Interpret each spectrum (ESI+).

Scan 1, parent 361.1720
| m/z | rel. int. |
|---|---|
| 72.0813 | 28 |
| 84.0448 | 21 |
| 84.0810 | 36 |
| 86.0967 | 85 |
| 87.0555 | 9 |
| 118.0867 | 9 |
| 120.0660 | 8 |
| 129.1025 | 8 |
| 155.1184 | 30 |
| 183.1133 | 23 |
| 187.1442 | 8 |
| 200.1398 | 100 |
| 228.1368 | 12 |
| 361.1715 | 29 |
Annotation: Ion C14H25N4O7+, likely [M+H]+ of C14H24N4O7; structure open. (p = 0.91). Observed at 25 s.
Peaks: 361.1715: C14H25N4O7+ (precursor) | 200.1398: C9H18N3O2+ | 187.1442: C9H19N2O2+ | 183.1133: C9H15N2O2+ | 155.1184: C8H15N2O+ | 129.1025: C6H13N2O+ | 120.0660: C4H10NO3+ | 118.0867: C5H12NO2+ | 87.0555: C3H7N2O+ | 86.0967: C5H12N+ | 84.0810: C5H10N+ | 84.0448: C4H6NO+ | 72.0813: C4H10N+

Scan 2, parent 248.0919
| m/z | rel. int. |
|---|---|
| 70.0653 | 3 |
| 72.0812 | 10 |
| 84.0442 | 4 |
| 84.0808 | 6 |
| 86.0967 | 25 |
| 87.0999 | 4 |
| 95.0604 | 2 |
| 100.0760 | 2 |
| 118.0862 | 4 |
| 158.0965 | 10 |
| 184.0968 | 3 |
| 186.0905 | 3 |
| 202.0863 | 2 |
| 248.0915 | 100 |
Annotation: Formula C13H13NO4 ([M+H]+), rings plus double bonds: 8. No structure assigned. Observed at 25 s.
Peaks: 248.0915: C13H14NO4+ (precursor) | 202.0863: C12H12NO2+ (CH2O2 lost) | 186.0905: C12H12NO+ (CH2O3 lost) | 158.0965: C11H12N+ (C2H2O4 lost) | 100.0760: C5H10NO+ | 84.0808: C5H10N+ | 84.0442: C4H6NO+ | 70.0653: C4H8N+

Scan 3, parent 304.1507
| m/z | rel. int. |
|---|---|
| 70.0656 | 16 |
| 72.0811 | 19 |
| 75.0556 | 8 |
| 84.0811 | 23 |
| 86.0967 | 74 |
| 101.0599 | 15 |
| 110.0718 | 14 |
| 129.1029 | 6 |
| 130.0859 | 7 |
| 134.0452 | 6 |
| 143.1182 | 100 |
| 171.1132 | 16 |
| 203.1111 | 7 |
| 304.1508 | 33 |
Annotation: Ion C12H22N3O6+, likely [M+H]+ of C12H21N3O6; structure open. (p = 0.96). Observed at 26 s.
Chance of each structure for C12H21N3O6 [M+H]+: Gly-Ile-Asp, CCC(C)C(NC(=O)CN)C(=O)NC(CC(=O)O)C(=O)O, p=0.09 | Gly-Leu-Asp, CC(C)CC(NC(=O)CN)C(=O)NC(CC(=O)O)C(=O)O, p=0.04 | not listed, p=0.87
Peaks: 304.1508: C12H22N3O6+ (precursor) | 171.1132: C8H15N2O2+ | 143.1182: C7H15N2O+ | 134.0452: C4H8NO4+ | 130.0859: C6H12NO2+ | 129.1029: C6H13N2O+ | 110.0718: C5H8N3+ | 101.0599: C5H9O2+ | 86.0967: C5H12N+ | 84.0811: C5H10N+ | 75.0556: C2H7N2O+ | 72.0811: C4H10N+ | 70.0656: C4H8N+

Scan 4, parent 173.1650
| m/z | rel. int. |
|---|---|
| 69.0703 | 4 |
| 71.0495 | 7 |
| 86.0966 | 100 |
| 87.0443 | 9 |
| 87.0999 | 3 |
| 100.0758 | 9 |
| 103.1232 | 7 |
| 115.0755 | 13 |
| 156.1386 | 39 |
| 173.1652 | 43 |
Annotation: Ion C9H21N2O+, likely [M+H]+ of C9H20N2O; structure open. (p = 0.97). Observed at 26 s.
Chance of each structure for C9H20N2O [M+H]+: N-(5-aminopentyl)butanamide, CCCC(=O)NCCCCCN (in silico), p=0.11 | N-(5-aminopentyl)-2-methylpropanamide, CC(C)C(=O)NCCCCCN, p=0.05 | not listed, p=0.84
Peaks: 173.1652: C9H21N2O+ (precursor) | 156.1386: C9H18NO+ (NH3 lost) | 103.1232: C5H15N2+ (C4H6O lost) | 100.0758: C5H10NO+ (C4H11N lost) | 86.0966: C5H12N+ (C4H9NO lost) | 71.0495: C4H7O+

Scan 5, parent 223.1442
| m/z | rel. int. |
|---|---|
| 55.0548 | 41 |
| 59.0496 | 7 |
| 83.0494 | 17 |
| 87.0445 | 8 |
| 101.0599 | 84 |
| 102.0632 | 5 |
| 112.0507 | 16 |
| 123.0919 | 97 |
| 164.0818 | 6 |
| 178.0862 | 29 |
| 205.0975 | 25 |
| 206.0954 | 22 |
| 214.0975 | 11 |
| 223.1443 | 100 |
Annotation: Ion formula C12H19N2O2+; adduct and structure open. (p = 0.96). Observed at 26 s.
Peaks: 223.1443: C12H19N2O2+ (precursor) | 178.0862: C10H12NO2+ (C2H7N lost) | 123.0919: C7H11N2+ | 101.0599: C5H9O2+ | 87.0445: C4H7O2+ | 83.0494: C5H7O+ | 59.0496: C3H7O+ | 55.0548: C4H7+

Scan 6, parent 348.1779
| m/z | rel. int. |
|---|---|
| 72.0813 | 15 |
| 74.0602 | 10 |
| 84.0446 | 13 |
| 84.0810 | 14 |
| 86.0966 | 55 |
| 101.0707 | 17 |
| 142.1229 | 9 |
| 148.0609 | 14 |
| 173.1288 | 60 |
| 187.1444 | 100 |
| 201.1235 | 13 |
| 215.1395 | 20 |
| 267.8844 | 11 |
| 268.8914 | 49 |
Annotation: Ion C14H26N3O7+, likely [M+H]+ of C14H25N3O7; structure open. Class: Polypeptides. (p = 0.95). Observed at 27 s.
Peaks: 215.1395: C10H19N2O3+ | 201.1235: C9H17N2O3+ | 187.1444: C9H19N2O2+ | 173.1288: C8H17N2O2+ | 148.0609: C5H10NO4+ | 142.1229: C8H16NO+ | 101.0707: C4H9N2O+ | 86.0966: C5H12N+ | 84.0810: C5H10N+ | 84.0446: C4H6NO+ | 74.0602: C3H8NO+ | 72.0813: C4H10N+

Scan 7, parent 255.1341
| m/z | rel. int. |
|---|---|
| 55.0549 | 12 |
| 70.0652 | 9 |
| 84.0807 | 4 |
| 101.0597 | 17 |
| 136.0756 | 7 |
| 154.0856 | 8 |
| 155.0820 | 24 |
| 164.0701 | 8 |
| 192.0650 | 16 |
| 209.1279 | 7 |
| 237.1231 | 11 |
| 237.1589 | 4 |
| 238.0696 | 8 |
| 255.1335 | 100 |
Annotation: Tentative composition C12H19N2O4+. (p = 0.85). Observed at 29 s.
Peaks: 255.1335: C12H19N2O4+ (precursor) | 237.1231: C12H17N2O3+ (H2O lost) | 209.1279: C11H17N2O2+ (CH2O2 lost) | 192.0650: C10H10NO3+ (C2H9NO lost) | 164.0701: C9H10NO2+ (C3H9NO2 lost) | 155.0820: C7H11N2O2+ | 154.0856: C8H12NO2+ | 136.0756: C8H10NO+ | 101.0597: C5H9O2+ | 84.0807: C5H10N+ | 70.0652: C4H8N+ | 55.0549: C4H7+

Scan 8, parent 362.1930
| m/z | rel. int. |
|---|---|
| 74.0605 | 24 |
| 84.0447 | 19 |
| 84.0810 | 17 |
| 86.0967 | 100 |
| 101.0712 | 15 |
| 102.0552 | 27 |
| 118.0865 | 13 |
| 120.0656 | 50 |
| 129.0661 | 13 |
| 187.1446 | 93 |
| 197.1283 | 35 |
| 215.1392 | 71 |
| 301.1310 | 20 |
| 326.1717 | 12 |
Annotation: Ion C15H28N3O7+, likely [M+H]+ of C15H27N3O7; structure open. (p = 0.96). Observed at 30 s.
Chance of each structure for C15H27N3O7 [M+H]+: Leu-Thr-Glu, CC(C)CC(N)C(=O)NC(C(=O)NC(CCC(=O)O)C(=O)O)C(C)O, p=0.12 | Ile-Thr-Glu, CCC(C)C(N)C(=O)NC(C(=O)NC(CCC(=O)O)C(=O)O)C(C)O, p=0.09 | not listed, p=0.79
Peaks: 326.1717: C15H24N3O5+ (2 H2O lost) | 215.1392: C10H19N2O3+ | 197.1283: C10H17N2O2+ | 187.1446: C9H19N2O2+ | 129.0661: C5H9N2O2+ | 120.0656: C4H10NO3+ | 118.0865: C5H12NO2+ | 102.0552: C4H8NO2+ | 101.0712: C4H9N2O+ | 86.0967: C5H12N+ | 84.0810: C5H10N+ | 84.0447: C4H6NO+ | 74.0605: C3H8NO+

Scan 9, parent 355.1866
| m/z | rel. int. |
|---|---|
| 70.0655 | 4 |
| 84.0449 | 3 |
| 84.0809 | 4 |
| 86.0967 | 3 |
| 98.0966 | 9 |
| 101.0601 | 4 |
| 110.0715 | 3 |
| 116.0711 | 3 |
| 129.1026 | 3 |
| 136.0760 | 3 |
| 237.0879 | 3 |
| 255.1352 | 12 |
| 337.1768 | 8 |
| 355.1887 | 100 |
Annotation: Formula C17H26N2O6 ([M+H]+), rings plus double bonds: 6. No structure assigned. Observed at 30 s.
Peaks: 355.1887: C17H27N2O6+ (precursor) | 337.1768: C17H25N2O5+ (H2O lost) | 255.1352: C12H19N2O4+ | 237.0879: C11H13N2O4+ | 136.0760: C8H10NO+ | 129.1026: C6H13N2O+ | 116.0711: C5H10NO2+ | 101.0601: C5H9O2+ | 98.0966: C6H12N+ | 86.0967: C5H12N+ | 84.0809: C5H10N+ | 84.0449: C4H6NO+ | 70.0655: C4H8N+

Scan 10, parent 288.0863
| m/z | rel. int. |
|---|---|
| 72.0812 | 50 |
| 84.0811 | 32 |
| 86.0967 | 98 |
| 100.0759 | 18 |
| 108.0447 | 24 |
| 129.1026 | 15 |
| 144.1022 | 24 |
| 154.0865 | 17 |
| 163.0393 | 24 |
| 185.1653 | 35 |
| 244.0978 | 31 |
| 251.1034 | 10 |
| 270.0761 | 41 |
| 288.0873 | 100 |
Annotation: C15H14NO5+ fits the precursor and fragments; [M+H]+ of C15H13NO5. Structure not assigned. Observed at 31 s.
Peaks: 288.0873: C15H14NO5+ (precursor) | 270.0761: C15H12NO4+ (H2O lost) | 244.0978: C14H14NO3+ (CO2 lost) | 163.0393: C9H7O3+ | 108.0447: C6H6NO+

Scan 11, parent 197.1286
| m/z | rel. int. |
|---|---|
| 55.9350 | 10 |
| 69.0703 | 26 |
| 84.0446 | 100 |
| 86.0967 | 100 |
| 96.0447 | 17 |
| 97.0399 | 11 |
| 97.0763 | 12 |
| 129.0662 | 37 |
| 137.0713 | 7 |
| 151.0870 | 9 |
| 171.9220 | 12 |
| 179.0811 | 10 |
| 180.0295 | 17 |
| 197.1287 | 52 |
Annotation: Ion formula C10H17N2O2+; adduct and structure open. May be an in-source fragment. (p = 1.00). Observed at 33 s.
Peaks: 197.1287: C10H17N2O2+ (precursor) | 151.0870: C8H11N2O+ (C2H6O lost) | 137.0713: C7H9N2O+ (C3H8O lost) | 129.0662: C5H9N2O2+ (C5H8 lost) | 97.0763: C5H9N2+ | 97.0399: C4H5N2O+ | 96.0447: C5H6NO+ | 86.0967: C5H12N+ | 84.0446: C4H6NO+ | 69.0703: C5H9+

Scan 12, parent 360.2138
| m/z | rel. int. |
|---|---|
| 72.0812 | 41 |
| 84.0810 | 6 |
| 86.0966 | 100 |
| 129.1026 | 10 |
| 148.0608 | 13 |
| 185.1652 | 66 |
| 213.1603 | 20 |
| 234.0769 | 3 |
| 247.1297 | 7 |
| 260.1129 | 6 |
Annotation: Ion C16H30N3O6+, likely [M+H]+ of C16H29N3O6; structure open. (p = 0.97). Observed at 34 s.
Chance of each structure for C16H29N3O6 [M+H]+: Ile-Val-Glu, CCC(C)C(N)C(=O)NC(C(=O)NC(CCC(=O)O)C(=O)O)C(C)C, p=0.48 | Leu-Val-Glu, CC(C)CC(N)C(=O)NC(C(=O)NC(CCC(=O)O)C(=O)O)C(C)C, p=0.06 | Val-Ile-Glu, CCC(C)C(NC(=O)C(N)C(C)C)C(=O)NC(CCC(=O)O)C(=O)O, p=0.04 | not listed, p=0.42
Peaks: 260.1129: C11H18NO6+ | 247.1297: C10H19N2O5+ | 213.1603: C11H21N2O2+ | 185.1652: C10H21N2O+ | 148.0608: C5H10NO4+ | 129.1026: C6H13N2O+ | 86.0966: C5H12N+ | 84.0810: C5H10N+ | 72.0812: C4H10N+

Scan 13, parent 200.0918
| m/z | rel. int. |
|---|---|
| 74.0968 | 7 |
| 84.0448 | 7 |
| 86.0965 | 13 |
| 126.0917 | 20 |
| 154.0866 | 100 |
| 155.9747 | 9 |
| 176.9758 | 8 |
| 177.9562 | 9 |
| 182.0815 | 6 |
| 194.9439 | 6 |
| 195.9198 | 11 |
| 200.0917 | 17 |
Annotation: Ion formula C9H14NO4+; adduct and structure open. (p = 1.00). Observed at 35 s.
Peaks: 200.0917: C9H14NO4+ (precursor) | 182.0815: C9H12NO3+ (H2O lost) | 154.0866: C8H12NO2+ (CH2O2 lost) | 126.0917: C7H12NO+ (C2H2O3 lost) | 86.0965: C5H12N+ | 84.0448: C4H6NO+

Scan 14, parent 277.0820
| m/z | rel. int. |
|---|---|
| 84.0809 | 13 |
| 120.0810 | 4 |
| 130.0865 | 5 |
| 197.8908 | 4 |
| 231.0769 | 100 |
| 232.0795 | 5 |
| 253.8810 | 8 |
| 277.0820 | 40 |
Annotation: Ion C13H13N2O5+; neutral C13H12N2O5, RDBE 9; structure open. Observed at 35 s.
Peaks: 277.0820: C13H13N2O5+ (precursor) | 231.0769: C12H11N2O3+ (CH2O2 lost) | 120.0810: C8H10N+

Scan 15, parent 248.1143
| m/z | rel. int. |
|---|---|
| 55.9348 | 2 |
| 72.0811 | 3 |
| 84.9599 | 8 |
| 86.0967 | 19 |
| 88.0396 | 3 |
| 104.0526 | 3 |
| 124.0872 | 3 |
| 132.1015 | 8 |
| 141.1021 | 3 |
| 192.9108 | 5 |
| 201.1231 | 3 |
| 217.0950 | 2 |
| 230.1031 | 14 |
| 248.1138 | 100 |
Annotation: C11H14N5O2+ fits the precursor and fragments; [M+H]+ of C11H13N5O2. Structure not assigned. Observed at 40 s.
Peaks: 248.1138: C11H14N5O2+ (precursor) | 230.1031: C11H12N5O+ (H2O lost) | 217.0950: C10H11N5O+• | 124.0872: C6H10N3+ | 88.0396: C3H6NO2+ | 72.0811: C4H10N+

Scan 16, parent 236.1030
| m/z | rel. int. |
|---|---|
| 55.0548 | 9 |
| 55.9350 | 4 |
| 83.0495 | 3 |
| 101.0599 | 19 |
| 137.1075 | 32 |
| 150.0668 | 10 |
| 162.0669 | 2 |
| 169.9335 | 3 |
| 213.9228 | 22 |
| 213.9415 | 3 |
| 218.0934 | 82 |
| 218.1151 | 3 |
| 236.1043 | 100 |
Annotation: Ion C11H14N3O3+, likely [M+H]+ of C11H13N3O3; structure open. (p = 0.83). Observed at 45 s.
Chance of each structure for C11H13N3O3 [M+H]+: 4-[(2-oxo-1,3-dihydrobenzimidazol-5-yl)amino]butanoic acid, O=C(O)CCCNc1ccc2[nH]c(=O)[nH]c2c1, p=0.37 | not listed, p=0.63
Peaks: 236.1043: C11H14N3O3+ (precursor) | 218.0934: C11H12N3O2+ (H2O lost) | 150.0668: C7H8N3O+ (C4H6O2 lost) | 137.1075: C8H13N2+ (C3HNO3 lost) | 101.0599: C5H9O2+ | 83.0495: C5H7O+ | 55.0548: C4H7+

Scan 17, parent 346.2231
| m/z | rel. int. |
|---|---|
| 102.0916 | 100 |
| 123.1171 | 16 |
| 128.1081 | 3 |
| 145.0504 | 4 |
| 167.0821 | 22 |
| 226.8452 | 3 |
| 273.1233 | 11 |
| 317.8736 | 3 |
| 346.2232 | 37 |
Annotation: Ion C17H32NO6+, likely [M+H]+ of C17H31NO6; structure open. (p = 0.96). Observed at 61 s.
Chance of each structure for C17H31NO6 [M+H]+: CC1(C)CC(OC(=O)CCC(=O)OCCO)CC(C)(C)N1CCO (in silico), p=0.16 | CC1(C)CC(OCCOC(=O)CCC(=O)O)CC(C)(C)N1CCO (in silico), p=0.05 | not listed, p=0.79
Peaks: 346.2232: C17H32NO6+ (precursor) | 123.1171: C9H15+ | 102.0916: C5H12NO+

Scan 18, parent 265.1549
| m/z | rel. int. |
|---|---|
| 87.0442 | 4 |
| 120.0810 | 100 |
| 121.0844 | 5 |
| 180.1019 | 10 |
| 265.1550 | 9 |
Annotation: Level 2: Phenylalanylvaline | C14H20N2O3 | [M+H]+ | c1cccc(CC(N)C(=O)NC(C(=O)O)C(C)C)c1 No standard was run, so an isomer is possible. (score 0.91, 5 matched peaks). Observed at 86 s.
Peaks: 265.1550: C14H21N2O3+ (precursor) | 120.0810: C8H10N+ phenylalanine immonium

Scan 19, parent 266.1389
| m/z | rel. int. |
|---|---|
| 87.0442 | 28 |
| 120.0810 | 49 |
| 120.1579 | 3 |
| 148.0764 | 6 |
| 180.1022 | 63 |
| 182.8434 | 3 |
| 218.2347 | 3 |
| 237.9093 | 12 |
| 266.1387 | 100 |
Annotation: Ion formula C14H20NO4+; adduct and structure open. (p = 1.00). Observed at 93 s.
Peaks: 266.1387: C14H20NO4+ (precursor) | 180.1022: C10H14NO2+ (C4H6O2 lost) | 148.0764: C9H10NO+ | 120.0810: C8H10N+ | 87.0442: C4H7O2+

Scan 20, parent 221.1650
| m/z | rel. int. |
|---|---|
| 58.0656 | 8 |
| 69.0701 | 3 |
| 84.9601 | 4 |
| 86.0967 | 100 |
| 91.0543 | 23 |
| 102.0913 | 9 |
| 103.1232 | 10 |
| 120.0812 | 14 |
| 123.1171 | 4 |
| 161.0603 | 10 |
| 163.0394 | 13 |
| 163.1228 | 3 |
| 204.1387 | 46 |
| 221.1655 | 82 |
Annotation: Ion C13H21N2O+, likely [M+H]+ of C13H20N2O; structure open. (p = 0.97). Observed at 99 s.
Chance of each structure for C13H20N2O [M+H]+: N-(5-aminopentyl)-2-phenylacetamide, NCCCCCNC(=O)Cc1ccccc1 (in silico), p=0.23 | not listed, p=0.77
Peaks: 221.1655: C13H21N2O+ (precursor) | 204.1387: C13H18NO+ (NH3 lost) | 123.1171: C9H15+ (C4H6N2O lost) | 120.0812: C8H10N+ | 103.1232: C5H15N2+ | 102.0913: C5H12NO+ | 91.0543: C7H7+ | 86.0967: C5H12N+ | 58.0656: C3H8N+

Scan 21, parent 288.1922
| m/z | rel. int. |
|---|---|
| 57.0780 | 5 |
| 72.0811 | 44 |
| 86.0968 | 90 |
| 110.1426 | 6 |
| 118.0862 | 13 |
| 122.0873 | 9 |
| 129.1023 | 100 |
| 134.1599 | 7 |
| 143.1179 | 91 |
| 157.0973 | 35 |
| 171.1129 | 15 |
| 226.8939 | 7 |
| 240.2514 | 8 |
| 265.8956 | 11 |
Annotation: Ion C13H26N3O4+, likely [M+H]+ of C13H25N3O4; structure open. Class: Carboxylic acids and derivatives. (p = 0.94). Observed at 126 s.
Chance of each structure for C13H25N3O4 [M+H]+: Gly-Val-Leu, CC(C)CC(NC(=O)C(NC(=O)CN)C(C)C)C(=O)O, p=0.31 | Gly-Val-Ile, CCC(C)C(NC(=O)C(NC(=O)CN)C(C)C)C(=O)O, p=0.07 | not listed, p=0.62
Peaks: 171.1129: C8H15N2O2+ | 157.0973: C7H13N2O2+ | 143.1179: C7H15N2O+ | 129.1023: C6H13N2O+ | 118.0862: C5H12NO2+ | 86.0968: C5H12N+ | 72.0811: C4H10N+

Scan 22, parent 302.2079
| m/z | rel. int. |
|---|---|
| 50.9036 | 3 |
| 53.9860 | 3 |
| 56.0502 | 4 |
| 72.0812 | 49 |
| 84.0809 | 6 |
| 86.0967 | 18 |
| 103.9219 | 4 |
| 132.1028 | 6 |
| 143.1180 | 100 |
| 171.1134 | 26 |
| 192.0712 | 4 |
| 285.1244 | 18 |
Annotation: Ion C14H28N3O4+, likely [M+H]+ of C14H27N3O4; structure open. (p = 0.97). Observed at 128 s.
Chance of each structure for C14H27N3O4 [M+H]+: Ala-Val-Ile, CCC(C)C(NC(=O)C(NC(=O)C(C)N)C(C)C)C(=O)O, p=0.17 | Ala-Val-Leu, CC(C)CC(NC(=O)C(NC(=O)C(C)N)C(C)C)C(=O)O, p=0.12 | not listed, p=0.71
Peaks: 171.1134: C8H15N2O2+ | 143.1180: C7H15N2O+ | 132.1028: C6H14NO2+ | 86.0967: C5H12N+ | 84.0809: C5H10N+ | 72.0812: C4H10N+ | 56.0502: C3H6N+

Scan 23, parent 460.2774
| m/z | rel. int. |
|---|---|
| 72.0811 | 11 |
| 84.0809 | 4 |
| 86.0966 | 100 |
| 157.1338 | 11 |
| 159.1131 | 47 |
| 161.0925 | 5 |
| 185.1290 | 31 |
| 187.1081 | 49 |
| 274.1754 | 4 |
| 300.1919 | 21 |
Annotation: Ion C20H38N5O7+, likely [M+H]+ of C20H37N5O7; structure open. (p = 0.96). Observed at 130 s.
Chance of each structure for C20H37N5O7 [M+H]+: CCC(C)C(NC(=O)C(NC(=O)C(N)CO)C(C)C)C(=O)NC(C)C(=O)NC(C)C(=O)O (in silico), p=0.11 | not listed, p=0.89
Peaks: 300.1919: C14H26N3O4+ | 274.1754: C12H24N3O4+ | 187.1081: C8H15N2O3+ | 185.1290: C9H17N2O2+ | 161.0925: C6H13N2O3+ | 159.1131: C7H15N2O2+ | 157.1338: C8H17N2O+ | 86.0966: C5H12N+ | 84.0809: C5H10N+ | 72.0811: C4H10N+

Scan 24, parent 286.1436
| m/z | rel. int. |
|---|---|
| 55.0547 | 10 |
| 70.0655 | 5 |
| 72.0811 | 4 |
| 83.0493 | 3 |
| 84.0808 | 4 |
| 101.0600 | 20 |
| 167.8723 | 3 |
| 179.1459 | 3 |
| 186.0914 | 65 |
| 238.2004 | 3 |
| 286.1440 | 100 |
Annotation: Ion formula C17H20NO3+; adduct and structure open. (p = 1.00). Observed at 131 s.
Peaks: 286.1440: C17H20NO3+ (precursor) | 186.0914: C12H12NO+ | 101.0600: C5H9O2+ | 84.0808: C5H10N+ | 83.0493: C5H7O+ | 72.0811: C4H10N+ | 70.0655: C4H8N+ | 55.0547: C4H7+

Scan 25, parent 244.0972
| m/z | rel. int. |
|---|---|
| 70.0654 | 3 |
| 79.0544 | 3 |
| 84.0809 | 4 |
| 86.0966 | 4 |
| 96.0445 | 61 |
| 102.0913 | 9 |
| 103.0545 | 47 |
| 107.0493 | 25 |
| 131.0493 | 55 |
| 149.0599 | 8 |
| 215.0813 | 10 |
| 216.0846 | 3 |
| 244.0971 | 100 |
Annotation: Ion formula C14H14NO3+; adduct and structure open. (p = 0.94). Observed at 132 s.
Chance of each structure for C14H14NO3 [M]+: 2-(3-hydroxypyridin-1-ium-1-yl)-3-phenylpropanoate, O=C(O)C(Cc1ccccc1)[n+]1cccc(O)c1, p=0.30 | not listed, p=0.70
Peaks: 244.0971: C14H14NO3+ (precursor) | 149.0599: C9H9O2+ (C5H5NO lost) | 131.0493: C9H7O+ | 107.0493: C7H7O+ | 103.0545: C8H7+ | 96.0445: C5H6NO+ | 79.0544: C6H7+ | 70.0654: C4H8N+

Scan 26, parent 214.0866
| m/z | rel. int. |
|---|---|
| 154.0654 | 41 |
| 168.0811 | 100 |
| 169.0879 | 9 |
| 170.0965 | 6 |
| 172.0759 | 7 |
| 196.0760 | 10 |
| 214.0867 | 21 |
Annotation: Ion C13H12NO2+, likely [M+H]+ of C13H11NO2; structure open. (p = 0.93). Observed at 133 s.
Chance of each structure for C13H11NO2 [M+H]+: 5-(1H-indol-3-yl)penta-2,4-dienoic acid, O=C(O)C=CC=Cc1c[nH]c2ccccc12, p=0.07 | 2-(3H-pyrrolo[1,2-a]indol-3-yl)acetic acid, O=C(O)CC1C=Cn2c1cc1ccccc12, p=0.05 | not listed, p=0.88
Peaks: 214.0867: C13H12NO2+ (precursor) | 196.0760: C13H10NO+ (H2O lost) | 172.0759: C11H10NO+ (C2H2O lost) | 170.0965: C12H12N+ (CO2 lost) | 168.0811: C12H10N+ (CH2O2 lost) | 154.0654: C11H8N+ (C2H4O2 lost)

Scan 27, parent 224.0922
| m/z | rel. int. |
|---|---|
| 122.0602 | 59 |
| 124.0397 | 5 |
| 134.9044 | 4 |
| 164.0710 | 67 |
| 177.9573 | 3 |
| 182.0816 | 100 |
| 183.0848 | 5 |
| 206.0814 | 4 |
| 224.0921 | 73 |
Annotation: Ion C11H14NO4+, likely [M+H]+ of C11H13NO4; structure open. (p = 0.97). Observed at 137 s.
Chance of each structure for C11H13NO4 [M+H]+: 3-(3-acetamido-4-hydroxyphenyl)propanoic acid, CC(=O)Nc1cc(CCC(=O)O)ccc1O, p=0.26 | not listed, p=0.74
Peaks: 224.0921: C11H14NO4+ (precursor) | 206.0814: C11H12NO3+ (H2O lost) | 182.0816: C9H12NO3+ (C2H2O lost) | 164.0710: C9H10NO2+ (C2H4O2 lost) | 124.0397: C6H6NO2+ | 122.0602: C7H8NO+

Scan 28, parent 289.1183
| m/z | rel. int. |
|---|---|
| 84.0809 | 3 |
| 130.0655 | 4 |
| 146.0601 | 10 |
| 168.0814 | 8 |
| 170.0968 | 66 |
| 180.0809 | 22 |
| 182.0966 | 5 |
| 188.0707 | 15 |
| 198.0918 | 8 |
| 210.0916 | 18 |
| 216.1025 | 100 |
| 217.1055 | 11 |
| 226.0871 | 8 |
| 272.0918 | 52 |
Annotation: Ion formula C15H17N2O4+; adduct and structure open. (p = 0.92). Observed at 138 s.
Peaks: 272.0918: C15H14NO4+ (NH3 lost) | 226.0871: C14H12NO2+ (CH5NO2 lost) | 216.1025: C13H14NO2+ (C2H3NO2 lost) | 210.0916: C14H12NO+ (CH5NO3 lost) | 198.0918: C13H12NO+ (C2H5NO3 lost) | 188.0707: C11H10NO2+ | 182.0966: C13H12N+ | 180.0809: C13H10N+ | 170.0968: C12H12N+ | 168.0814: C12H10N+ | 146.0601: C9H8NO+ | 130.0655: C9H8N+

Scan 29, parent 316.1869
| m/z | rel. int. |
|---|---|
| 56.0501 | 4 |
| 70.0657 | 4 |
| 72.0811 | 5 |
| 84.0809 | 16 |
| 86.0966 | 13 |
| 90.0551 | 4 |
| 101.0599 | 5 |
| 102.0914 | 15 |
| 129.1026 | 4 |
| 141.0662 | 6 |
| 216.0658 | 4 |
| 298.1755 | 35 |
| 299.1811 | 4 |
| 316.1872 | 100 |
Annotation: Ion formula C14H26N3O5+; adduct and structure open. (p = 0.98). Observed at 141 s.
Peaks: 316.1872: C14H26N3O5+ (precursor) | 298.1755: C14H24N3O4+ (H2O lost) | 141.0662: C6H9N2O2+ | 129.1026: C6H13N2O+ | 102.0914: C5H12NO+ | 101.0599: C5H9O2+ | 90.0551: C3H8NO2+ | 86.0966: C5H12N+ | 84.0809: C5H10N+ | 72.0811: C4H10N+ | 70.0657: C4H8N+ | 56.0501: C3H6N+

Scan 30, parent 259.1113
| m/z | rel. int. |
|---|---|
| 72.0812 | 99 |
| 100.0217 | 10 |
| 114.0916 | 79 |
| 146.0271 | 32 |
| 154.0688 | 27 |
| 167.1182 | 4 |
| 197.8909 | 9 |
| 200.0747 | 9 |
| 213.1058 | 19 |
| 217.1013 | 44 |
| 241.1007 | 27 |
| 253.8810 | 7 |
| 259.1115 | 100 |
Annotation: Ion C11H19N2O3S+, likely [M+H]+ of C11H18N2O3S; structure open. (p = 0.75). Observed at 142 s.
Peaks: 259.1115: C11H19N2O3S+ (precursor) | 241.1007: C11H17N2O2S+ (H2O lost) | 217.1013: C9H17N2O2S+ (C2H2O lost) | 213.1058: C10H17N2OS+ (CH2O2 lost) | 200.0747: C9H14NO2S+ (C2H5NO lost) | 154.0688: C8H12NS+ | 146.0271: C5H8NO2S+ | 114.0916: C6H12NO+ | 100.0217: C4H6NS+ | 72.0812: C4H10N+

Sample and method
Sample origin: Homo sapiens
Instrument: Q Exactive
Sample metadata: material: feces; method: C18 RP-UHPLC Q Exactive positive
Project: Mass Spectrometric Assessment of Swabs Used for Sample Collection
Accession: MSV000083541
